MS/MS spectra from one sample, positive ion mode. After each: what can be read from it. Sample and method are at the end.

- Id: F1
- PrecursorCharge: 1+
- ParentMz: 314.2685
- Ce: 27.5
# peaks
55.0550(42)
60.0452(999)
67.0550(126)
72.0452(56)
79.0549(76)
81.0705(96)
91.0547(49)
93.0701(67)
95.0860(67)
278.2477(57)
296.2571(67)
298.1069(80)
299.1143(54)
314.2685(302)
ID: Ion formula C18H36NO3+; adduct and structure open. (p = 1.00).
Assigned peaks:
  m/z 55.0550 C4H7+
  m/z 60.0452 C2H6NO+
  m/z 67.0550 C5H7+
  m/z 72.0452 C3H6NO+
  m/z 79.0549 C6H7+
  m/z 81.0705 C6H9+
  m/z 91.0547 C7H7+
  m/z 93.0701 C7H9+
  m/z 95.0860 C7H11+
  m/z 278.2477 C18H32NO+ loss of 2 H2O
  m/z 314.2685 C18H36NO3+ precursor
Possible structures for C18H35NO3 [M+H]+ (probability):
  12-[5-hydroxy-6-(hydroxymethyl)piperidin-2-yl]dodecan-2-one, CC(=O)CCCCCCCCCCC1CCC(O)C(CO)N1 (0.06)
  Prosopinine, CCC(=O)CCCCCCCCCC1CCC(O)C(CO)N1 (0.05)
  12-[5-hydroxy-6-(hydroxymethyl)piperidin-2-yl]dodecan-6-one, CCCCCC(=O)CCCCCCC1CCC(O)C(CO)N1 (0.04)
  none of these (0.85)

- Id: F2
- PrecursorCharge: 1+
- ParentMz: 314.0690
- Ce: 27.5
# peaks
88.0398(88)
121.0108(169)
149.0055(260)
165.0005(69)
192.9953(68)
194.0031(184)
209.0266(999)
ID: Ion formula C13H16NO6S+; adduct and structure open. (p = 0.99).
Assigned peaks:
  m/z 88.0398 C3H6NO2+
  m/z 121.0108 C7H5S+
  m/z 149.0055 C8H5OS+
  m/z 165.0005 C8H5O2S+
  m/z 192.9953 C9H5O3S+
  m/z 194.0031 C9H6O3S+•
  m/z 209.0266 C10H9O3S+

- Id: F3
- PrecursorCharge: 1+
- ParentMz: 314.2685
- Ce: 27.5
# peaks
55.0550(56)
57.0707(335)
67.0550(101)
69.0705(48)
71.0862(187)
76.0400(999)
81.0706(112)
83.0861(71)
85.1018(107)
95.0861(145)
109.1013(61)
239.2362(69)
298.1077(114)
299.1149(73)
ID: N-palmitoylglycine, CCCCCCCCCCCCCCCC(=O)NCC(=O)O or a close isomer (C18H35NO3, [M+H]+). (p = 0.99).
Assigned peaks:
  m/z 55.0550 C4H7+
  m/z 57.0707 C4H9+
  m/z 67.0550 C5H7+
  m/z 69.0705 C5H9+
  m/z 71.0862 C5H11+
  m/z 76.0400 C2H6NO2+
  m/z 81.0706 C6H9+
  m/z 83.0861 C6H11+
  m/z 85.1018 C6H13+
  m/z 95.0861 C7H11+
  m/z 109.1013 C8H13+
Possible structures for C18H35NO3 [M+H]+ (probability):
  N-palmitoylglycine, CCCCCCCCCCCCCCCC(=O)NCC(=O)O (0.99)
  none of these (0.01)

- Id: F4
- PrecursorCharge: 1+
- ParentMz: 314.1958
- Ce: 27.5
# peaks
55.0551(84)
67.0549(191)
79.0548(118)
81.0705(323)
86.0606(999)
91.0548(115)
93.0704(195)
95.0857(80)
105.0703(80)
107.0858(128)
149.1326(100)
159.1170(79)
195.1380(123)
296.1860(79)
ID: Ion C16H28NO5+, likely [M+H]+ of C16H27NO5; structure open. (p = 0.74).
Assigned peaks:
  m/z 55.0551 C4H7+
  m/z 67.0549 C5H7+
  m/z 79.0548 C6H7+
  m/z 81.0705 C6H9+
  m/z 86.0606 C4H8NO+
  m/z 91.0548 C7H7+
  m/z 93.0704 C7H9+
  m/z 95.0857 C7H11+
  m/z 105.0703 C8H9+
  m/z 107.0858 C8H11+
  m/z 149.1326 C11H17+
  m/z 159.1170 C12H15+
  m/z 195.1380 C12H19O2+
  m/z 296.1860 C16H26NO4+ loss of H2O

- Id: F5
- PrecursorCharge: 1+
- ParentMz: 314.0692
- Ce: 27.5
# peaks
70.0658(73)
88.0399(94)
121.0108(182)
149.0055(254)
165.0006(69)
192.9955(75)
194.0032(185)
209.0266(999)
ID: Ion formula C13H16NO6S+; adduct and structure open. (p = 0.99).
Assigned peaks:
  m/z 70.0658 C4H8N+
  m/z 88.0399 C3H6NO2+
  m/z 121.0108 C7H5S+
  m/z 149.0055 C8H5OS+
  m/z 165.0006 C8H5O2S+
  m/z 192.9955 C9H5O3S+
  m/z 194.0032 C9H6O3S+•
  m/z 209.0266 C10H9O3S+

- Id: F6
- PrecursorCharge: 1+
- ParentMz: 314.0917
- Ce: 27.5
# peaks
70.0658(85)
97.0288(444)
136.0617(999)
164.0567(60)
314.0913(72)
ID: Tentative: 5'-Deoxy-5'-(methylsulfinyl)adenosine (C11H15N5O4S, [M+H]+), CS(=O)CC1OC(n2cnc3c(N)ncnc32)C(O)C1O, or a close isomer.
Assigned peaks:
  m/z 70.0658 C4H8N+
  m/z 97.0288 C5H5O2+
  m/z 164.0567 C6H6N5O+
  m/z 314.0913 C11H16N5O4S+ precursor

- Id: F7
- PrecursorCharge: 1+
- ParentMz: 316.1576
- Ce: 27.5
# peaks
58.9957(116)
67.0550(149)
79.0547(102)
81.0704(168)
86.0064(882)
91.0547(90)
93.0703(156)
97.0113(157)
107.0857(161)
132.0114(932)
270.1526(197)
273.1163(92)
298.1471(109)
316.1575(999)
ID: Ion C15H26NO4S+, likely [M+H]+ of C15H25NO4S; structure open. (p = 0.72).
Assigned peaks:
  m/z 58.9957 C2H3S+
  m/z 67.0550 C5H7+
  m/z 79.0547 C6H7+
  m/z 81.0704 C6H9+
  m/z 86.0064 C3H4NS+
  m/z 91.0547 C7H7+
  m/z 93.0703 C7H9+
  m/z 97.0113 C5H5S+
  m/z 107.0857 C8H11+
  m/z 132.0114 C4H6NO2S+
  m/z 270.1526 C14H24NO2S+ loss of CH2O2
  m/z 273.1163 C13H21O4S+ loss of C2H5N
  m/z 298.1471 C15H24NO3S+ loss of H2O
  m/z 316.1575 C15H26NO4S+ precursor
Possible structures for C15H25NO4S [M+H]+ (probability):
  O=C(O)CCCCCCC=CCCC1NC(C(=O)O)CS1 (in silico) (0.11)
  none of these (0.89)

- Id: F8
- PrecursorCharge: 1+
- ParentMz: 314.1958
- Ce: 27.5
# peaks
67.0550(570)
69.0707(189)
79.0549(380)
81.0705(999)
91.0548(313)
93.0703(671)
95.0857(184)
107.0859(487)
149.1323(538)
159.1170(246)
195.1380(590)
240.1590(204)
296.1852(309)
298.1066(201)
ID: Ion formula C16H28NO5+; adduct and structure open. (p = 0.99).
Assigned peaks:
  m/z 67.0550 C5H7+
  m/z 69.0707 C5H9+
  m/z 79.0549 C6H7+
  m/z 81.0705 C6H9+
  m/z 91.0548 C7H7+
  m/z 93.0703 C7H9+
  m/z 95.0857 C7H11+
  m/z 107.0859 C8H11+
  m/z 149.1323 C11H17+
  m/z 159.1170 C12H15+
  m/z 195.1380 C12H19O2+
  m/z 240.1590 C13H22NO3+ loss of C3H6O2

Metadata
Study organism: Passiflora edulis
Mass spectrometer: Q Exactive
Study: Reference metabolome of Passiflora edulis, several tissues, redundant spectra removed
